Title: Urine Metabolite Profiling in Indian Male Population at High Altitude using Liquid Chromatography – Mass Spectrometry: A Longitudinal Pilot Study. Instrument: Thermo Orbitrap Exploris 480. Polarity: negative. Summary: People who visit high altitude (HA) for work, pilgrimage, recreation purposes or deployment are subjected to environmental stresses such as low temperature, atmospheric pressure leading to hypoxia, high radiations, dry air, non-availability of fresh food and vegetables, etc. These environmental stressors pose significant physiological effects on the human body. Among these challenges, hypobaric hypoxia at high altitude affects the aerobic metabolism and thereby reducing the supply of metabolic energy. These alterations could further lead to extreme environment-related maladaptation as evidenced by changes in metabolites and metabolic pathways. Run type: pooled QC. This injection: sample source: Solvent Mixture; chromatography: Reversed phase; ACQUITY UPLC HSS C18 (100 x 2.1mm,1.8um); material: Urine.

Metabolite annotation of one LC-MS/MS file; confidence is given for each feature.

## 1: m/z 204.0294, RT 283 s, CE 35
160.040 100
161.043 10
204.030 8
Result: C10H6NO4-; most likely C10H7NO4 as [M-H]-. No structure assigned. Estimated probability 0.99.
Peak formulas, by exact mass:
- 160.040 = C9H6NO2- (loss of CO2)
- 204.030 = C10H6NO4- precursor
Ranked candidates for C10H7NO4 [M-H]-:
- xanthurenic acid, O=C(O)c1cc(O)c2cccc(O)c2n1, p=30%
- O=C(O)c1cc(=O)[nH]c2c(O)cccc12, p=4%
- something else, p=66%

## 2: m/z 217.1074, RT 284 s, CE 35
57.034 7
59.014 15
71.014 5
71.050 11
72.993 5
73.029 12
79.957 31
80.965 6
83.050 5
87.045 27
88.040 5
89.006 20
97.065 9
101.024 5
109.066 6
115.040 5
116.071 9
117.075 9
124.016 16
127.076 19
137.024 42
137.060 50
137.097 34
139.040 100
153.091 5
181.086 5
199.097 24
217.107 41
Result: Ion formula C10H17O5-; adduct and structure open. Estimated probability 0.97.
Peak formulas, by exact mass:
- 57.034 = C3H5O-
- 59.014 = C2H3O2-
- 71.014 = C3H3O2-
- 71.050 = C4H7O-
- 72.993 = C2HO3-
- 73.029 = C3H5O2-
- 83.050 = C5H7O-
- 87.045 = C4H7O2-
- 97.065 = C6H9O-
- 101.024 = C4H5O3-
- 109.066 = C7H9O-
- 115.040 = C5H7O3-
- 127.076 = C7H11O2- (loss of C3H6O3)
- 137.024 = C7H5O3- (loss of C3H12O2)
- 137.060 = C8H9O2- (loss of C2H8O3)
- 137.097 = C9H13O- (loss of CH4O4)
- 139.040 = C7H7O3- (loss of C3H10O2)
- 153.091 = C9H13O2- (loss of CH2O2 + H2O)
- 181.086 = C10H13O3- (loss of 2 H2O)
- 199.097 = C10H15O4- (loss of H2O)
- 217.107 = C10H17O5- precursor

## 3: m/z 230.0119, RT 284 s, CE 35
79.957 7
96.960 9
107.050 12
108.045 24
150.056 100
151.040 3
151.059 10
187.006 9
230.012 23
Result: C8H8NO5S-; most likely C8H9NO5S as [M-H]-. No structure assigned. Estimated probability 0.99.
Peak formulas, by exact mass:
- 96.960 = HO4S-
- 107.050 = C7H7O-
- 108.045 = C6H6NO-
- 150.056 = C8H8NO2- (loss of SO3)
- 187.006 = C7H7O4S- (loss of HNCO)
- 230.012 = C8H8NO5S- precursor
Ranked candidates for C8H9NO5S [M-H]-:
- (3-acetamidophenyl) hydrogen sulfate, CC(=O)Nc1cccc(OS(=O)(=O)O)c1, p=10%
- Captan SO3, O=C1N=C(OS(=O)(=O)O)C2CC=CCC12, p=6%
- NC(=O)Cc1cccc(OS(=O)(=O)O)c1 (in silico), p=5%
- something else, p=79%

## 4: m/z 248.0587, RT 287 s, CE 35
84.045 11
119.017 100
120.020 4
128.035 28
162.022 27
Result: Ion formula C9H14NO5S-; adduct and structure open. Likely class: Carboxylic acids and derivatives. Estimated probability 1.00.
Peak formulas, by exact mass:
- 84.045 = C4H6NO-
- 119.017 = C4H7O2S-
- 128.035 = C5H6NO3-
- 162.022 = C5H8NO3S- (loss of C4H6O2)

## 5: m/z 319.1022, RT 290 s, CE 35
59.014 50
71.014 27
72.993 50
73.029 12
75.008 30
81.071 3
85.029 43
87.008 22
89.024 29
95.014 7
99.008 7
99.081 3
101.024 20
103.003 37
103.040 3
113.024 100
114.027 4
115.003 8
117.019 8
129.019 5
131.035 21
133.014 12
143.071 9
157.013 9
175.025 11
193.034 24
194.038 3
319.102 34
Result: C13H19O9-; most likely C13H20O9 as [M-H]-. No structure assigned. Estimated probability 0.99.
Peak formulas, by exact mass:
- 59.014 = C2H3O2-
- 71.014 = C3H3O2-
- 72.993 = C2HO3-
- 73.029 = C3H5O2-
- 75.008 = C2H3O3-
- 85.029 = C4H5O2-
- 87.008 = C3H3O3-
- 89.024 = C3H5O3-
- 95.014 = C5H3O2-
- 99.008 = C4H3O3-
- 101.024 = C4H5O3-
- 103.003 = C3H3O4-
- 113.024 = C5H5O3-
- 115.003 = C4H3O4-
- 117.019 = C4H5O4-
- 129.019 = C5H5O4-
- 131.035 = C5H7O4-
- 133.014 = C4H5O5-
- 143.071 = C7H11O3-
- 157.013 = C6H5O5-
- 175.025 = C6H7O6-
- 193.034 = C6H9O7-
- 319.102 = C13H19O9- precursor

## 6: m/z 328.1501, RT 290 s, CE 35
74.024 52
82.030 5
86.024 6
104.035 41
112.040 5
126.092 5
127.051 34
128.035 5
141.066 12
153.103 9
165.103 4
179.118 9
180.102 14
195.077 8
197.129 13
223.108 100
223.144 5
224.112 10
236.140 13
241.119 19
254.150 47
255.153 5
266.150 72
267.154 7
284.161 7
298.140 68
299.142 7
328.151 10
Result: C14H22N3O6-; most likely C14H23N3O6 as [M-H]-. No structure assigned. Estimated probability 1.00.
Peak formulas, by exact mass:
- 74.024 = C2H4NO2-
- 82.030 = C4H4NO-
- 86.024 = C3H4NO2-
- 104.035 = C3H6NO3-
- 112.040 = C5H6NO2-
- 126.092 = C7H12NO-
- 127.051 = C5H7N2O2-
- 128.035 = C5H6NO3-
- 141.066 = C6H9N2O2-
- 153.103 = C8H13N2O-
- 179.118 = C10H15N2O-
- 180.102 = C10H14NO2-
- 195.077 = C9H11N2O3-
- 197.129 = C10H17N2O2-
- 223.108 = C11H15N2O3-
- 223.144 = C12H19N2O2-
- 236.140 = C12H18N3O2- (loss of C2H4O4)
- 241.119 = C11H17N2O4- (loss of C3H5NO2)
- 254.150 = C12H20N3O3- (loss of C2H2O3)
- 266.150 = C13H20N3O3- (loss of CH2O3)
- 284.161 = C13H22N3O4- (loss of CO2)
- 298.140 = C13H20N3O5- (loss of CH2O)
- 328.151 = C14H22N3O6- precursor

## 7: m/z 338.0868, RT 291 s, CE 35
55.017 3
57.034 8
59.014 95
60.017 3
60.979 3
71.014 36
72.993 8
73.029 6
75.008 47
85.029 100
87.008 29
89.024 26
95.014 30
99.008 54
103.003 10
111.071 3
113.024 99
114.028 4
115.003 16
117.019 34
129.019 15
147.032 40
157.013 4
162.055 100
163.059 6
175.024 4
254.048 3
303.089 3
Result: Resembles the [M-H]- spectrum of Acetaminophen glucuronide (CC(=O)Nc1ccc(OC2OC(C(=O)O)C(O)C(O)C2O)cc1, m/z 326.0881); the precursor differs by +C. Ion C15H16NO8-, neutral C15H17NO8.
Peak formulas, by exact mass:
- 57.034 = C3H5O-
- 59.014 = C2H3O2-
- 71.014 = C3H3O2-
- 72.993 = C2HO3-
- 75.008 = C2H3O3-
- 85.029 = C4H5O2-
- 87.008 = C3H3O3-
- 89.024 = C3H5O3-
- 95.014 = C5H3O2-
- 99.008 = C4H3O3-
- 103.003 = C3H3O4-
- 113.024 = C5H5O3-
- 115.003 = C4H3O4-
- 117.019 = C4H5O4-
- 129.019 = C5H5O4-
- 157.013 = C6H5O5-
- 162.055 = C9H8NO2-
- 175.024 = C6H7O6-

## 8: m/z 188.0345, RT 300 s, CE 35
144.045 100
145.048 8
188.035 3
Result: C10H6NO3-; most likely C10H7NO3 as [M-H]-. No structure assigned. Estimated probability 0.99.
Peak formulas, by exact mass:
- 144.045 = C9H6NO- (loss of CO2)
- 188.035 = C10H6NO3- precursor
Ranked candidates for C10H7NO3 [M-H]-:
- Kynurenic acid, O=C(O)c1cc(=O)c2ccccc2[nH]1, p=36%
- 4-oxo-1H-quinoline-3-carboxylic acid, O=C(O)c1cnc2ccccc2c1O, p=4%
- something else, p=60%

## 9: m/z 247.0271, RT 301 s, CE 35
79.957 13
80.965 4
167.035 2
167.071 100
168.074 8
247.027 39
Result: C9H11O6S-; most likely C9H12O6S as [M-H]-. No structure assigned. Likely class: Organic sulfuric acids and derivatives. Estimated probability 0.99.
Peak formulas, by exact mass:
- 80.965 = HO3S-
- 167.071 = C9H11O3- (loss of SO3)
- 247.027 = C9H11O6S- precursor

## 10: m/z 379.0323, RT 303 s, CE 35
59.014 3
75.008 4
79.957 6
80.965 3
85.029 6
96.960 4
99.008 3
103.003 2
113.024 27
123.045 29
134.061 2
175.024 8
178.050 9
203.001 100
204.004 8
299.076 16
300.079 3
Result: C13H15O11S-; most likely C13H16O11S as [M-H]-. No structure assigned. Likely class: Organooxygen compounds. Estimated probability 0.99.
Peak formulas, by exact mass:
- 85.029 = C4H5O2-
- 96.960 = HO4S-
- 113.024 = C5H5O3-
- 123.045 = C7H7O2-
- 175.024 = C6H7O6-
- 203.001 = C7H7O5S-
- 299.076 = C13H15O8- (loss of SO3)

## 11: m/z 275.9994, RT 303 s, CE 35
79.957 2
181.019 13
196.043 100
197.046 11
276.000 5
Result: C9H10NO5S2-; most likely C9H11NO5S2 as [M-H]-. No structure assigned. Estimated probability 0.99.
Peak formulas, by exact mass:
- 181.019 = C8H7NO2S-•
- 196.043 = C9H10NO2S- (loss of SO3)
- 276.000 = C9H10NO5S2- precursor
Ranked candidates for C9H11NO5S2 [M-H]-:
- 3-(methylthio)acetaminophen sulfate, CSc1cc(NC(C)=O)ccc1OS(=O)(=O)O, p=18%
- something else, p=82%

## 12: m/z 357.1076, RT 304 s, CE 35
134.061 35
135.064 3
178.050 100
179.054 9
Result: Ion formula C18H17N2O6-; adduct and structure open. Estimated probability 0.98.
Peak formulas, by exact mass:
- 134.061 = C8H8NO-
- 178.050 = C9H8NO3-

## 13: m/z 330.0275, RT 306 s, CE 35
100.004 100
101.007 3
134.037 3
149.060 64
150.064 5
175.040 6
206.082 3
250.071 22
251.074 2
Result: C12H12NO8S-; most likely C12H13NO8S as [M-H]-. No structure assigned. Likely class: Carboxylic acids and derivatives. Estimated probability 0.99.
Peak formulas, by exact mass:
- 100.004 = C3H2NO3-
- 149.060 = C9H9O2-
- 175.040 = C10H7O3-
- 250.071 = C12H12NO5- (loss of SO3)
Ranked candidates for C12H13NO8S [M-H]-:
- COc1cc(C=CC(=O)NCC(=O)O)ccc1OS(=O)(=O)O (in silico), p=11%
- something else, p=89%

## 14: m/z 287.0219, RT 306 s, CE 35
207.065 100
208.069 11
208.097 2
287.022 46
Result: C11H11O7S-; most likely C11H12O7S as [M-H]-. No structure assigned. Estimated probability 1.00.
Peak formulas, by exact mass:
- 207.065 = C11H11O4- (loss of SO3)
- 287.022 = C11H11O7S- precursor
Ranked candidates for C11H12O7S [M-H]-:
- O=C1CCC(Cc2ccc(OS(=O)(=O)O)c(O)c2)O1, p=11%
- O=C1CCC(Cc2ccc(O)c(OS(=O)(=O)O)c2)O1, p=11%
- something else, p=78%

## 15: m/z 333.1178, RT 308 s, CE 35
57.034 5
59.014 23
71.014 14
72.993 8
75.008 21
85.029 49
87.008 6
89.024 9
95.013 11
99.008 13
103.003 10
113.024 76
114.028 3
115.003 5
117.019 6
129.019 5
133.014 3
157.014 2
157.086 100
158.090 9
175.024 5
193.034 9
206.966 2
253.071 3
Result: C14H21O9-; most likely C14H22O9 as [M-H]-. No structure assigned. Likely class: Organooxygen compounds. Estimated probability 0.99.
Peak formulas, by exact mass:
- 57.034 = C3H5O-
- 59.014 = C2H3O2-
- 71.014 = C3H3O2-
- 72.993 = C2HO3-
- 75.008 = C2H3O3-
- 85.029 = C4H5O2-
- 87.008 = C3H3O3-
- 89.024 = C3H5O3-
- 95.013 = C5H3O2-
- 99.008 = C4H3O3-
- 103.003 = C3H3O4-
- 113.024 = C5H5O3-
- 115.003 = C4H3O4-
- 117.019 = C4H5O4-
- 129.019 = C5H5O4-
- 157.086 = C8H13O3-
- 175.024 = C6H7O6-
- 193.034 = C6H9O7-

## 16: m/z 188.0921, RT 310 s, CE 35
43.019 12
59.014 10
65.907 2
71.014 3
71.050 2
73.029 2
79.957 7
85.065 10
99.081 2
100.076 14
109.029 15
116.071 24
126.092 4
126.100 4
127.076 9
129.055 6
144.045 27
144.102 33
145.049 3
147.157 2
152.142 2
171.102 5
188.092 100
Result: C8H14NO4-; most likely C8H15NO4 as [M-H]-. No structure assigned. Likely class: Carboxylic acids and derivatives. Estimated probability 0.95.
Peak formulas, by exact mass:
- 43.019 = C2H3O-
- 59.014 = C2H3O2-
- 71.014 = C3H3O2-
- 71.050 = C4H7O-
- 73.029 = C3H5O2-
- 85.065 = C5H9O-
- 99.081 = C6H11O- (loss of C2H3NO3)
- 100.076 = C5H10NO- (loss of C3H4O3)
- 109.029 = C6H5O2- (loss of C2H9NO2)
- 116.071 = C5H10NO2- (loss of C3H4O2)
- 126.092 = C7H12NO- (loss of CH2O3)
- 127.076 = C7H11O2- (loss of CH3NO2)
- 129.055 = C6H9O3- (loss of C2H5NO)
- 144.102 = C7H14NO2- (loss of CO2)
- 188.092 = C8H14NO4- precursor
Ranked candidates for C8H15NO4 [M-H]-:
- N-Lactoyl-valine (N-Lac-Val), CC(O)C(=O)NC(C(=O)O)C(C)C, p=13%
- something else, p=87%

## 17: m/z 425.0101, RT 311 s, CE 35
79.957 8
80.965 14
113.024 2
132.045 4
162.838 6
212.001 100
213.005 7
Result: Ion formula C16H13N2O8S2-; adduct and structure open. Estimated probability 1.00.
Peak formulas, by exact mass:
- 80.965 = HO3S-
- 212.001 = C8H6NO4S-

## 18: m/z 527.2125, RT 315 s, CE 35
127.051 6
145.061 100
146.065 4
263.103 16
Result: Ion formula C26H31N4O8-; adduct and structure open. Likely class: Carboxylic acids and derivatives. Estimated probability 0.99.
Peak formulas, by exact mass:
- 127.051 = C5H7N2O2-
- 145.061 = C5H9N2O3-
- 263.103 = C13H15N2O4-
Ranked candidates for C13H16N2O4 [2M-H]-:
- Phenylacetylglutamine, NC(=O)CCC(NC(=O)Cc1ccccc1)C(=O)O, p=30%
- something else, p=70%

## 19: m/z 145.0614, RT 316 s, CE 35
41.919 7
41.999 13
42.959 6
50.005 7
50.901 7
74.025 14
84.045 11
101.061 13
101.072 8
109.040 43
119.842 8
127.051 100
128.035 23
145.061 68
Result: Putatively Glutamine (C5H10N2O3, [M-H]-): C(N)(=O)CCC(N)C(=O)O The spectrum does not separate it from Ala-gly (CC(N)C(=O)NCC(=O)O). Possibly an in-source product of 18.
Peak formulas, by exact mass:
- 74.025 = C2H4NO2- (loss of C3H5NO)
- 84.045 = C4H6NO- (loss of CH3NO2)
- 101.072 = C4H9N2O- (loss of CO2)
- 109.040 = C5H5N2O- (loss of 2 H2O)
- 127.051 = C5H7N2O2- (loss of H2O)
- 128.035 = C5H6NO3- (loss of NH3)
- 145.061 = C5H9N2O3- precursor

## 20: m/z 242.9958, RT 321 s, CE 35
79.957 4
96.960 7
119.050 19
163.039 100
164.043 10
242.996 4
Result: C9H7O6S-; most likely C9H8O6S as [M-H]-. No structure assigned. Likely class: Cinnamic acids and derivatives. Estimated probability 0.99.
Peak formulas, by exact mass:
- 96.960 = HO4S-
- 119.050 = C8H7O-
- 163.039 = C9H7O3- (loss of SO3)
- 242.996 = C9H7O6S- precursor
